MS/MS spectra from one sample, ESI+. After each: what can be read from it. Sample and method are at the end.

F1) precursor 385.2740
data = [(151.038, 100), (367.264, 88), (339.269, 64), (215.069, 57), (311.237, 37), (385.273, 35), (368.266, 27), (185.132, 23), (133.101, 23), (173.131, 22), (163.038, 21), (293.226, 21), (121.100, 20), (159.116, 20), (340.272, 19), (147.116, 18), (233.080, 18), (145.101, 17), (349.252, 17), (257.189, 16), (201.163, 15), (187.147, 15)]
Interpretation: Fragment formulas: 311.237 C22H31O+, 215.069 C13H11O3+, 185.132 C14H17+, 173.131 C13H17+, 151.038 C8H7O3+, 133.101 C10H13+. Ion formula C25H37O3+; adduct and structure open. (p = 0.92). Eluted at 264 s.

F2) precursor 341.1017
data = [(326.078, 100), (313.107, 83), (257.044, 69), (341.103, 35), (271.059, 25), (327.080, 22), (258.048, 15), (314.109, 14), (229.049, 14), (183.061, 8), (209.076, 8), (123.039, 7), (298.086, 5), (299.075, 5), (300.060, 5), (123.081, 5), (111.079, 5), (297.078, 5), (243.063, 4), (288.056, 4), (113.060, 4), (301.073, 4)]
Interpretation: Assigned ions: 313.107 C18H17O5+, 257.044 C14H9O5+. Ion formula C19H17O6+; adduct and structure open. (p = 1.00). Eluted at 279 s.

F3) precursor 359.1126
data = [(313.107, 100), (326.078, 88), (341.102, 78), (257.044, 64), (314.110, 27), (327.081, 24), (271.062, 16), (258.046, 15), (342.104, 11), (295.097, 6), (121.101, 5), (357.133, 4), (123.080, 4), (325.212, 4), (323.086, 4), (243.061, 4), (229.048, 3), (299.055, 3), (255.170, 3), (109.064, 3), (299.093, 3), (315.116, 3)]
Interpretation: Fragments: 313.107 C18H17O5+, 257.044 C14H9O5+, 123.080 C8H11O+, 121.101 C9H13+. Likely formula C19H18O7 ([M+H]+, ion C19H19O7+). (p = 0.99). Eluted at 279 s.

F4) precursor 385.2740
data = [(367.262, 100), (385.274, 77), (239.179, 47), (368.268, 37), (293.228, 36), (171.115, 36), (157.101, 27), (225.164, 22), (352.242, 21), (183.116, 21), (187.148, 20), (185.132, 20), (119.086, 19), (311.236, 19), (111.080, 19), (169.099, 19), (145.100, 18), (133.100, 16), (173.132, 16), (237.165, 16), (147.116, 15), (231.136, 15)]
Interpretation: Ion formula C25H37O3+; adduct and structure open. Likely class: Steroids and steroid derivatives. (p = 0.99). Eluted at 290 s.

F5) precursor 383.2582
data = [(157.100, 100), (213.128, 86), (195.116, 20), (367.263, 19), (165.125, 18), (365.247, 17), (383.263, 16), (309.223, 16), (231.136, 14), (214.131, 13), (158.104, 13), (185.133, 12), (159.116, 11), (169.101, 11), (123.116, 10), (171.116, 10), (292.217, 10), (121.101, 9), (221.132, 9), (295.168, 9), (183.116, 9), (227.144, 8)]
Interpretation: Assigned ions: 213.128 C15H17O+, 157.100 C12H13+. Ion formula C25H35O3+; adduct and structure open. (p = 0.98). Eluted at 292 s.

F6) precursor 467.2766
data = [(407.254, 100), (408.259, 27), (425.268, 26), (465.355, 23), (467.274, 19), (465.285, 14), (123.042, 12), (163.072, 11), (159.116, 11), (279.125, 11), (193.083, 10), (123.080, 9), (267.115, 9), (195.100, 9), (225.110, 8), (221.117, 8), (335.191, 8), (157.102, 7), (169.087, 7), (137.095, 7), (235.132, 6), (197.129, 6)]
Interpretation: Peaks explained: 425.268 C27H37O4+, 407.254 C25H36NaO3+, 193.083 C9H14NaO3+, 163.072 C8H12NaO2+, 159.116 C12H15+, 123.080 C8H11O+. Ion formula C27H40NaO5+; adduct and structure open. (p = 0.96). Eluted at 309 s.

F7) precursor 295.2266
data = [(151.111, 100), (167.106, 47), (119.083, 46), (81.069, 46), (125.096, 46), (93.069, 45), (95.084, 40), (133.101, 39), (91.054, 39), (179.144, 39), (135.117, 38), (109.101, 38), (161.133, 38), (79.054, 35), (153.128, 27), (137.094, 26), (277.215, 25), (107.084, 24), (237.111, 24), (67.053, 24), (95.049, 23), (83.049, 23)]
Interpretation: Assigned ions: 167.106 C10H15O2+, 151.111 C10H15O+, 81.069 C6H9+. Ion formula C18H31O3+; adduct and structure open. (p = 1.00). Eluted at 310 s.

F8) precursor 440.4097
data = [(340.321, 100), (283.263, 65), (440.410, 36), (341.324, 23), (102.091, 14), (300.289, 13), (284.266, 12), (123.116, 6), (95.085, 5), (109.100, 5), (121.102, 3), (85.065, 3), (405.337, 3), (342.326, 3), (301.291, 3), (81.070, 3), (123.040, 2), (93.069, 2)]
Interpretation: Main product ions: 340.321 C21H42NO2+, 283.263 C18H35O2+. Likely formula C27H53NO3 ([M+H]+, ion C27H54NO3+). (p = 0.93). Eluted at 312 s.
Candidates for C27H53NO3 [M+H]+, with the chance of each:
  CCCCCCCCCCCCCCCC(=O)OCCN1C(C)(C)CC(O)CC1(C)C (in silico), p=0.20
  none of these, p=0.80

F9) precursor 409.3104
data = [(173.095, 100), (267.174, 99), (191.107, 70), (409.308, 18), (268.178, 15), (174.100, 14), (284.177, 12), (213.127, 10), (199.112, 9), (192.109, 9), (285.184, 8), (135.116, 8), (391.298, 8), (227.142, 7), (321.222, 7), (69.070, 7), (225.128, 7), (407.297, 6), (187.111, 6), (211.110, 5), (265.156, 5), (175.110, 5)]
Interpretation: Assigned ions: 267.174 C19H23O+, 173.095 C12H13O+. Ion formula C28H41O2+; adduct and structure open. (p = 1.00). Eluted at 374 s.

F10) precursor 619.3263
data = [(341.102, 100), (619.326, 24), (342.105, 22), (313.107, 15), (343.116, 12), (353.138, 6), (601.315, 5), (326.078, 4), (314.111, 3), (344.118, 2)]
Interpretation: Ion C31H40FN10O3+; neutral C31H39FN10O3, RDBE 17; structure open. Eluted at 399 s.

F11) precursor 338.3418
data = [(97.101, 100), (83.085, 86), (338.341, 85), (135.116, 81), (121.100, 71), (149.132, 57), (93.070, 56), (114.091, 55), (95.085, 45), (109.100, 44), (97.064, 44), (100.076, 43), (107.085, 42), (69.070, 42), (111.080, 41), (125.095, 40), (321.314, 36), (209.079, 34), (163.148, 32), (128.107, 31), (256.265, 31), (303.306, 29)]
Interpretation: Peaks explained: 149.132 C11H17+, 135.116 C10H15+, 121.100 C9H13+, 97.101 C7H13+, 93.070 C7H9+, 83.085 C6H11+. Ion formula C22H44NO+; adduct and structure open. Likely class: Fatty Acyls. (p = 1.00). Eluted at 412 s.

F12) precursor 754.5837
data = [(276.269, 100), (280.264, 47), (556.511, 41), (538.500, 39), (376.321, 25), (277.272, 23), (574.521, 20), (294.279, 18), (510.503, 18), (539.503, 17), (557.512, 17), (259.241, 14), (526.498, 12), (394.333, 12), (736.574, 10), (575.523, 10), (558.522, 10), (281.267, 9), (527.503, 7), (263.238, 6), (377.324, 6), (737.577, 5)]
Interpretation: Fragment formulas: 376.321 C24H42NO2+, 276.269 C19H34N+. Likely formula C43H79NO9 ([M+H]+, ion C43H80NO9+). (p = 0.99). Eluted at 445 s.

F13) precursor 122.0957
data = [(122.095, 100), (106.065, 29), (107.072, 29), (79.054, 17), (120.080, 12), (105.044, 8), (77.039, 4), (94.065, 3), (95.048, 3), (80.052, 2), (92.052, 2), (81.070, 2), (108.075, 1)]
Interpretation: Assigned ions: 106.065 C7H8N+, 94.065 C6H8N+, 81.070 C6H9+, 79.054 C6H7+, 77.039 C6H5+. Likely formula C8H11N ([M+H]+, ion C8H12N+). (p = 0.89). Eluted at 543 s.
Candidates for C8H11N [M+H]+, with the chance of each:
  2,4,6-Trimethylpyridine, Cc1cc(C)nc(C)c1, p=0.21
  3,5-Xylidine, Cc1cc(C)cc(N)c1, p=0.04
  2,3-Xylidine, Cc1cccc(N)c1C, p=0.03
  2,4-Dimethylaniline, Cc1ccc(N)c(C)c1, p=0.03
  none of these, p=0.69

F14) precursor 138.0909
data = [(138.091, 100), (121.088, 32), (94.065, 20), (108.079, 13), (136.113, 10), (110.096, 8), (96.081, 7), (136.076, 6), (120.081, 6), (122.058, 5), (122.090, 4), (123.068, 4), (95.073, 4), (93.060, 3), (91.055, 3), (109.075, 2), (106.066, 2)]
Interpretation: Main product ions: 120.081 C8H10N+, 110.096 C7H12N+, 96.081 C6H10N+, 94.065 C6H8N+, 91.055 C7H7+. Likely formula C8H11NO ([M+H]+, ion C8H12NO+). (p = 0.91). Eluted at 550 s.

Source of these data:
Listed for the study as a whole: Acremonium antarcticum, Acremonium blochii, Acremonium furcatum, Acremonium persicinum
Acquired on: impact HD
Preparation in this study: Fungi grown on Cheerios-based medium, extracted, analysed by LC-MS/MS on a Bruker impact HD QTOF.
Medium: Cheerios-based medium
Method: LC-MS/MS, Bruker impact HD
Project: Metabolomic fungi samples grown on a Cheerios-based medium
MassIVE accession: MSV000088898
